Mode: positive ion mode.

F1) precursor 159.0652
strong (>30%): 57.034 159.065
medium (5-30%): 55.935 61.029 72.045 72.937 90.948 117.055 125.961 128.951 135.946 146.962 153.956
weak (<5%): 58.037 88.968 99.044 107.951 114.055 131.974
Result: Composition C7H11O4+; not identified further. May be an in-source fragment. Estimated probability 1.00. Retention 63 s.
Peaks:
  57.034 C3H5O+
  61.029 C2H5O2+ loss of C5H6O2
  99.044 C5H7O2+ loss of C2H4O2
  117.055 C5H9O3+ loss of C2H2O
  159.065 precursor

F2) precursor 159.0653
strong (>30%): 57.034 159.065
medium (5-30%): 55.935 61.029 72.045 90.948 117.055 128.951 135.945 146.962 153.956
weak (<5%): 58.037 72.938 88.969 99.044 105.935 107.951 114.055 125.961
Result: Composition C7H11O4+; not identified further. May be an in-source fragment. Estimated probability 1.00. Retention 123 s.
Peaks:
  57.034 C3H5O+
  61.029 C2H5O2+ loss of C5H6O2
  117.055 C5H9O3+ loss of C2H2O
  159.065 precursor

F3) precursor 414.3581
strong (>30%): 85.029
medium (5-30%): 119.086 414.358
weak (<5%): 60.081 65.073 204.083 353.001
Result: Composition C24H48NO4+; not identified further. Class: Fatty Acyls. Estimated probability 1.00. Retention 401 s.
Peaks:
  85.029 C4H5O2+
  119.086 C9H11+
  414.358 precursor

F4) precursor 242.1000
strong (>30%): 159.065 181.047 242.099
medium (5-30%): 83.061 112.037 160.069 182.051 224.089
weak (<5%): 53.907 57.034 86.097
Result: C9H17NNaO5+; most likely C9H17NO5 as [M+Na]+. No structure assigned. Estimated probability 0.93. Retention 31 s.
Peaks:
  112.037 C3H7NNaO2+
  159.065 C7H11O4+ loss of C2H6NNaO
  181.047 C7H10NaO4+ loss of C2H7NO
  224.089 C9H15NNaO4+ loss of H2O
  242.099 precursor
Candidates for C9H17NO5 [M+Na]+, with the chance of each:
  pantothenic acid, CC(C)(CO)C(O)C(=O)NCCC(=O)O (0.23)
  not listed (0.77)

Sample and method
Organism: Mus musculus
Instrument: Q Exactive
This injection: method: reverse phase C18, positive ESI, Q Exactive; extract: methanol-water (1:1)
Data set: ABX 3D Mouse Plates 1-16
Tags: 3DMouse
Repository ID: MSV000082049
